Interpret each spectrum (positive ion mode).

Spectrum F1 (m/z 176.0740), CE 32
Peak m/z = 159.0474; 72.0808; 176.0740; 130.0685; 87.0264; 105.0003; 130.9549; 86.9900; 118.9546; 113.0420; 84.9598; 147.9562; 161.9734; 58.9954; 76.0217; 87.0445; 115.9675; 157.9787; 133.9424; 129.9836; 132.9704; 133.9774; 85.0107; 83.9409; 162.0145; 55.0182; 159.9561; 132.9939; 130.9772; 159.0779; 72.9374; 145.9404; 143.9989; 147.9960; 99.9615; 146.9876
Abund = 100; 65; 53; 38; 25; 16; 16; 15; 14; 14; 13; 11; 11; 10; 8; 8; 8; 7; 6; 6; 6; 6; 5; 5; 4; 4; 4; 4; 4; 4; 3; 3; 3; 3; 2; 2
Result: Ion C7H14NO2S+, likely [M+H]+ of C7H13NO2S; structure open. Retention time: 4.6 min.
Chance of each structure for C7H13NO2S [M+H]+: 0.06 2-propyl-1,3-thiazolidine-4-carboxylic acid, CCCC1NC(C(=O)O)CS1 | 0.05 2-propan-2-yl-1,3-thiazolidine-4-carboxylic acid, CC(C)C1NC(C(=O)O)CS1 | 0.89 something else
Peaks: m/z 176.0740 precursor | m/z 159.0474 C7H11O2S+ loss of NH3 | m/z 130.0685 C6H12NS+ loss of CH2O2 | m/z 113.0420 C6H9S+ loss of CH5NO2 | m/z 105.0003 C3H5O2S+ loss of C4H9N | m/z 87.0445 C4H7O2+ loss of C3H7NS | m/z 87.0264 C4H7S+ loss of C3H7NO2 | m/z 86.9900 C3H3OS+ loss of C4H11NO | m/z 85.0107 C4H5S+ loss of C3H9NO2 | m/z 76.0217 C2H6NS+ loss of C5H8O2 | m/z 72.0808 C4H10N+ loss of C3H4O2S | m/z 58.9954 C2H3S+ loss of C5H11NO2 | m/z 55.0182 C3H3O+ loss of C4H11NOS

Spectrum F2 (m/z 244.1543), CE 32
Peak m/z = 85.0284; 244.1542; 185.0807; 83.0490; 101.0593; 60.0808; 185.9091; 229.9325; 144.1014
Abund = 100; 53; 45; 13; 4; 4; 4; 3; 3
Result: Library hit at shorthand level: CAR 5:1 | C12H22NO4 | [M]+. Compound class: acylcarnitine. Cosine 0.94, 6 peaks. Retention time: 4.7 min.
Peaks: m/z 244.1542 precursor | m/z 185.0807 C9H13O4+ loss of C3H9N | m/z 144.1014 C7H14NO2+ loss of C5H8O2 | m/z 101.0593 C5H9O2+ loss of C7H13NO2 | m/z 85.0284 C4H5O2+ loss of C8H17NO2 | m/z 83.0490 C5H7O+ loss of C7H15NO3 | m/z 60.0808 C3H10N+ loss of C9H12O4

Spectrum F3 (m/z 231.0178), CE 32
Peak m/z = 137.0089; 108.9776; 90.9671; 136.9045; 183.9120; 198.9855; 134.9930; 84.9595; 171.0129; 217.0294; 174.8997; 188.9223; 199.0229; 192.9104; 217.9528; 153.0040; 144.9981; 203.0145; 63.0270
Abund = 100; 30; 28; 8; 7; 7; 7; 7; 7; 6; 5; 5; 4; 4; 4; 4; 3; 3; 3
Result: Ion C6H15O3S3+, likely [M+H]+ of C6H14O3S3; structure open. Retention time: 4.4 min.
Chance of each structure for C6H14O3S3 [M+H]+: 0.16 O=S(CCO)CCSSCCO (in silico) | 0.84 something else
Peaks: m/z 137.0089 C4H9OS2+ loss of C2H6O2S | m/z 134.9930 C4H7OS2+ loss of C2H8O2S | m/z 108.9776 C2H5OS2+ loss of C4H10O2S | m/z 90.9671 C2H3S2+ loss of C4H12O3S

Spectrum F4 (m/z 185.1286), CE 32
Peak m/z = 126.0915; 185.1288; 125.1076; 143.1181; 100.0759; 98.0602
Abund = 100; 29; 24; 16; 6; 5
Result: Ion formula C9H17N2O2+; adduct and structure open. Class: Pyrrolidines. Retention time: 4.6 min.
Peaks: m/z 185.1288 precursor | m/z 143.1181 C7H15N2O+ loss of C2H2O | m/z 126.0915 C7H12NO+ loss of C2H5NO | m/z 125.1076 C7H13N2+ loss of C2H4O2 | m/z 100.0759 C5H10NO+ loss of C4H7NO | m/z 98.0602 C5H8NO+ loss of C4H9NO

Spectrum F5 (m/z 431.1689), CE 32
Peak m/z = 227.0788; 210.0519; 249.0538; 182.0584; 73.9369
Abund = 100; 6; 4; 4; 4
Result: Ion formula C22H24N4NaO4+; adduct and structure open. Retention time: 4.5 min.
Peaks: m/z 227.0788 C11H12N2NaO2+ | m/z 182.0584 C10H9NNaO+

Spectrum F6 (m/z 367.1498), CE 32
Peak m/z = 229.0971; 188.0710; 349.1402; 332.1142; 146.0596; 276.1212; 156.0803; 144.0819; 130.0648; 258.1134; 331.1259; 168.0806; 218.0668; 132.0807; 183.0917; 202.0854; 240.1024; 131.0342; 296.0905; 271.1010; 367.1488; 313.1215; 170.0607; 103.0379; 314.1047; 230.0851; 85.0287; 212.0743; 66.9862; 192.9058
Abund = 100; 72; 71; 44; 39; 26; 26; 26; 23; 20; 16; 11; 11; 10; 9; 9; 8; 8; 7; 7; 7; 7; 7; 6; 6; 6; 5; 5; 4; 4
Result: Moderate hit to 1-beta-D-Glucopyranosyl-L-tryptophan, NC(Cc1cn(C2OC(CO)C(O)C(O)C2O)c2ccccc12)C(=O)O; C17H22N2O7 as [M+H]+. The formula is firmer than the structure. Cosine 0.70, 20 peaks. Retention time: 4.6 min.
Peaks: m/z 367.1488 precursor | m/z 332.1142 C17H18NO6+ loss of H2O + NH3 | m/z 258.1134 C15H16NO3+ loss of C2H7NO4 | m/z 240.1024 C15H14NO2+ loss of C2H9NO5 | m/z 229.0971 C13H13N2O2+ loss of C4H10O5 | m/z 218.0668 C8H12NO6+ loss of C9H11NO | m/z 188.0710 C11H10NO2+ loss of C6H13NO5 | m/z 183.0917 C12H11N2+ loss of C5H12O7 | m/z 170.0607 C11H8NO+ loss of C6H15NO6 | m/z 168.0806 C12H10N+ loss of C5H13NO7 | m/z 156.0803 C11H10N+ | m/z 146.0596 C9H8NO+ | m/z 132.0807 C9H10N+ | m/z 130.0648 C9H8N+ | m/z 85.0287 C4H5O2+

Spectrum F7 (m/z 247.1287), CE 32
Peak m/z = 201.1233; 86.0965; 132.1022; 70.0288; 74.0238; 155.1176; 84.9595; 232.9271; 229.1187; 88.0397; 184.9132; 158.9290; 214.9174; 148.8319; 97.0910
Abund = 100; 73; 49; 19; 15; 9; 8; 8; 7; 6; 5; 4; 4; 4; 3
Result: Ion C10H19N2O5+, likely [M+H]+ of C10H18N2O5; structure open. Retention time: 4.5 min.
Chance of each structure for C10H18N2O5 [M+H]+: 0.43 beta-Aspartylleucine, CC(C)CC(NC(=O)CC(N)C(=O)O)C(=O)O | 0.03 Asp-Ile, CCC(C)C(NC(=O)C(N)CC(=O)O)C(=O)O | 0.54 something else
Peaks: m/z 229.1187 C10H17N2O4+ loss of H2O | m/z 201.1233 C9H17N2O3+ loss of CH2O2 | m/z 155.1176 C8H15N2O+ loss of C2H4O4 | m/z 132.1022 C6H14NO2+ loss of C4H5NO3 | m/z 88.0397 C3H6NO2+ loss of C7H13NO3 | m/z 86.0965 C5H12N+ loss of C5H7NO5 | m/z 74.0238 C2H4NO2+ loss of C8H15NO3 | m/z 70.0288 C3H4NO+ loss of C7H15NO4

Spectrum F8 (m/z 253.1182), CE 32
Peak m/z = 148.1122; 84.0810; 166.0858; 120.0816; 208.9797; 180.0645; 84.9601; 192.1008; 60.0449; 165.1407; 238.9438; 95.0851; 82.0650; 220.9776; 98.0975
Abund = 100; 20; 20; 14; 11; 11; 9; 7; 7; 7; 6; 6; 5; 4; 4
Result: Ion formula C12H17N2O4+; adduct and structure open. Retention time: 4.3 min.
Peaks: m/z 166.0858 C9H12NO2+ loss of C3H5NO2 | m/z 148.1122 C10H14N+ loss of C2H3NO4 | m/z 120.0816 C8H10N+ loss of C4H7NO4 | m/z 98.0975 C6H12N+ loss of C6H5NO4 | m/z 95.0851 C7H11+ loss of C5H6N2O4 | m/z 84.0810 C5H10N+ loss of C7H7NO4 | m/z 82.0650 C5H8N+ loss of C7H9NO4 | m/z 60.0449 C2H6NO+ loss of C10H11NO3

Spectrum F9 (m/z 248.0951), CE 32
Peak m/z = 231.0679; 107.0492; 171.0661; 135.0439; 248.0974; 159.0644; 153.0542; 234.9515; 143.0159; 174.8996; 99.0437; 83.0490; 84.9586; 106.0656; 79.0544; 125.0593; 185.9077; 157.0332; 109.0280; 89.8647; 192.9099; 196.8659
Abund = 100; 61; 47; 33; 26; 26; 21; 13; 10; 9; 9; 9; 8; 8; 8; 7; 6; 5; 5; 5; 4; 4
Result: Ion formula C10H18NO4S+; adduct and structure open. Retention time: 4.2 min.
Peaks: m/z 248.0974 precursor | m/z 231.0679 C10H15O4S+ loss of NH3 | m/z 171.0661 C8H11O4+ loss of C2H7NS | m/z 159.0644 C7H11O4+ loss of C3H7NS | m/z 153.0542 C8H9O3+ loss of C2H9NOS | m/z 143.0159 C6H7O2S+ loss of C4H11NO2 | m/z 135.0439 C8H7O2+ loss of C2H11NO2S | m/z 125.0593 C7H9O2+ loss of C3H9NO2S | m/z 109.0280 C6H5O2+ loss of C4H13NO2S | m/z 107.0492 C7H7O+ loss of C3H11NO3S | m/z 99.0437 C5H7O2+ loss of C5H11NO2S | m/z 83.0490 C5H7O+ loss of C5H11NO3S | m/z 79.0544 C6H7+ loss of C4H11NO4S

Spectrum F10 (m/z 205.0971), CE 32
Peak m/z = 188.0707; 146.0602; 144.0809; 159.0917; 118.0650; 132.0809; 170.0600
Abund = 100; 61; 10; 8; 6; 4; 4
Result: Neutral formula C11H12N2O2 ([M+H]+); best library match Tryptophan, SMILES NC(Cc1c[nH]c2ccccc12)C(=O)O. Alternative with the same formula: O=C(O)CNCc1c[nH]c2ccccc12. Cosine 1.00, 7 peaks. Retention time: 4.5 min.
Peaks: m/z 188.0707 C11H10NO2+ loss of NH3 | m/z 170.0600 C11H8NO+ loss of H2O + NH3 | m/z 159.0917 C10H11N2+ loss of CH2O2 | m/z 146.0602 C9H8NO+ loss of C2H5NO | m/z 144.0809 C10H10N+ loss of CH3NO2 | m/z 132.0809 C9H10N+ loss of C2H3NO2 | m/z 118.0650 C8H8N+ loss of C3H5NO2

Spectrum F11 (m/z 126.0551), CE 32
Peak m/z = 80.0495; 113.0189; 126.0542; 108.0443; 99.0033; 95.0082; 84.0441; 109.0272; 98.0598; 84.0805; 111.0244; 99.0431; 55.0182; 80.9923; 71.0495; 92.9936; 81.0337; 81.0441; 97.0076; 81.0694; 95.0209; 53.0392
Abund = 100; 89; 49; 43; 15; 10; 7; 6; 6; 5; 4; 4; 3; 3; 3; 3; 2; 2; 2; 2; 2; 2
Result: Ion formula C6H8NO2+; adduct and structure open. Retention time: 4.4 min.
Peaks: m/z 126.0542 precursor | m/z 108.0443 C6H6NO+ loss of H2O | m/z 98.0598 C5H8NO+ loss of CO | m/z 84.0441 C4H6NO+ loss of C2H2O | m/z 80.0495 C5H6N+ loss of CH2O2

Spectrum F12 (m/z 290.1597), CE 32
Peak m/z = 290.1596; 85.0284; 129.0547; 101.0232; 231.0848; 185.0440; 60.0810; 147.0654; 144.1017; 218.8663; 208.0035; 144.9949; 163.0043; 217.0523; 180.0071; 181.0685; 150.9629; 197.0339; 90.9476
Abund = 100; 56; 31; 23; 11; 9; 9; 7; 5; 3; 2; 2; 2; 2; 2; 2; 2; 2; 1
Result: acylcarnitine; CAR 6:1;O2; C13H23NO6; [M+H]+. Retention time: 4.4 min.
Peaks: m/z 290.1596 precursor | m/z 147.0654 C6H11O4+ loss of C7H13NO2 | m/z 144.1017 C7H14NO2+ loss of C6H10O4 | m/z 129.0547 C6H9O3+ loss of C7H15NO3 | m/z 101.0232 C4H5O3+ loss of C9H19NO3 | m/z 85.0284 C4H5O2+ | m/z 60.0810 C3H10N+

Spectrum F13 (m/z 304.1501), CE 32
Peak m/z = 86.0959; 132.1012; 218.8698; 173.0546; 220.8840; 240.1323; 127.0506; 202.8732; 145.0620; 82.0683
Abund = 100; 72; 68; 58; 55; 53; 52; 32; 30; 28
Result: Ion C12H22N3O6+, likely [M+H]+ of C12H21N3O6; structure open. Retention time: 4.7 min.
Chance of each structure for C12H21N3O6 [M+H]+: 0.07 Asp-Gly-Ile, CCC(C)C(NC(=O)CNC(=O)C(N)CC(=O)O)C(=O)O | 0.05 Asp-Gly-Leu, CC(C)CC(NC(=O)CNC(=O)C(N)CC(=O)O)C(=O)O | 0.03 Gly-Asp-Ile, CCC(C)C(NC(=O)C(CC(=O)O)NC(=O)CN)C(=O)O | 0.85 something else
Peaks: m/z 132.1012 C6H14NO2+ loss of C6H8N2O4 | m/z 127.0506 C5H7N2O2+ loss of C7H15NO4 | m/z 86.0959 C5H12N+

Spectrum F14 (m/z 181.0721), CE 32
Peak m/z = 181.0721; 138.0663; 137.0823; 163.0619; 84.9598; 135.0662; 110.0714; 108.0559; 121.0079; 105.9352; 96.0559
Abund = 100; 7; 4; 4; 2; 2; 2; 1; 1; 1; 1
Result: Level 2: Theobromine | C7H8N4O2 | [M+H]+ | Cn1cnc2c1c(O)nc(=O)n2C. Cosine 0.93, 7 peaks. Retention time: 4.3 min.
Peaks: m/z 181.0721 precursor | m/z 163.0619 C7H7N4O+ loss of H2O | m/z 138.0663 C6H8N3O+ loss of HNCO | m/z 137.0823 C6H9N4+ loss of CO2 | m/z 135.0662 C6H7N4+ loss of CH2O2 | m/z 110.0714 C5H8N3+ loss of C2HNO2 | m/z 108.0559 C5H6N3+ loss of C2H3NO2 | m/z 96.0559 C4H6N3+ loss of C3H3NO2

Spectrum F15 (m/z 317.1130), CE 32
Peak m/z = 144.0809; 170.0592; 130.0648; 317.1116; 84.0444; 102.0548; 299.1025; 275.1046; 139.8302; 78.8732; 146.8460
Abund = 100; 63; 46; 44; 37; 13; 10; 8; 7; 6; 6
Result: Ion formula C16H17N2O5+; adduct and structure open. Class: Carboxylic acids and derivatives. Retention time: 4.4 min.
Chance of each structure for C16H18N2O6 [M+H-H2O]+: 0.16 O=C(O)CCC(NC(=O)C(O)Cc1c[nH]c2ccccc12)C(=O)O (in silico) | 0.03 O=C(O)CCC(NC(Cc1c[nH]c2ccccc12)C(=O)O)C(=O)O | 0.81 something else
Peaks: m/z 317.1116 precursor | m/z 299.1025 C16H15N2O4+ loss of H2O | m/z 170.0592 C11H8NO+ loss of C5H9NO4 | m/z 144.0809 C10H10N+ loss of C6H7NO5 | m/z 130.0648 C9H8N+ loss of C7H9NO5 | m/z 102.0548 C4H8NO2+ | m/z 84.0444 C4H6NO+

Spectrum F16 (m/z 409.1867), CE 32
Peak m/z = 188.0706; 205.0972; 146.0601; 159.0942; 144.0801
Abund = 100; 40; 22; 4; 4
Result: Ion formula C22H25N4O4+; adduct and structure open. Class: Indoles and derivatives. Retention time: 4.5 min.
Chance of each structure for C11H12N2O2 [2M+H]+: 0.30 Tryptophan, NC(Cc1c[nH]c2ccccc12)C(=O)O | 0.70 something else
Peaks: m/z 205.0972 C11H13N2O2+ | m/z 188.0706 C11H10NO2+ | m/z 146.0601 C9H8NO+

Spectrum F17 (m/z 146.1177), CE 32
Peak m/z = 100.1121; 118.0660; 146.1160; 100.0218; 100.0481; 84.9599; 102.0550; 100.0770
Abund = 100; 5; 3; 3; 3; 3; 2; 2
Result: Ion formula C7H16NO2+; adduct and structure open. Class: Carboxylic acids and derivatives. Retention time: 4.3 min.
Peaks: m/z 146.1160 precursor | m/z 100.1121 C6H14N+ loss of CH2O2

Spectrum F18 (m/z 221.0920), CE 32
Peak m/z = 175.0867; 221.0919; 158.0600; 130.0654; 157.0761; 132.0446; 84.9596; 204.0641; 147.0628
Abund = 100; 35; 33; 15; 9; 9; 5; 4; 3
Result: Ion C11H13N2O3+, likely [M+H]+ of C11H12N2O3; structure open. Retention time: 4.5 min.
Chance of each structure for C11H12N2O3 [M+H]+: 0.38 Oxindolylalanine, NC(CC1C(=O)Nc2ccccc21)C(=O)O | 0.04 O=C(O)C1CC2c3ccccc3NOC2N1 | 0.04 2-(3-amino-2-oxo-3,4-dihydro-1H-quinolin-4-yl)acetic acid, NC1C(=O)Nc2ccccc2C1CC(=O)O | 0.03 O=C(O)C1CC2(O)c3ccccc3NC2N1 | 0.51 something else
Peaks: m/z 221.0919 precursor | m/z 175.0867 C10H11N2O+ loss of CH2O2 | m/z 158.0600 C10H8NO+ loss of CH5NO2 | m/z 157.0761 C10H9N2+ loss of CH2O2 + H2O | m/z 132.0446 C8H6NO+ loss of C3H7NO2 | m/z 130.0654 C9H8N+ loss of C2H5NO3

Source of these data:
Source: Homo sapiens
Acquired on: Thermo Q Exactive HF-X Orbitrap
Run type: standard
Material: NIST SRM 1950 blood plasma
Run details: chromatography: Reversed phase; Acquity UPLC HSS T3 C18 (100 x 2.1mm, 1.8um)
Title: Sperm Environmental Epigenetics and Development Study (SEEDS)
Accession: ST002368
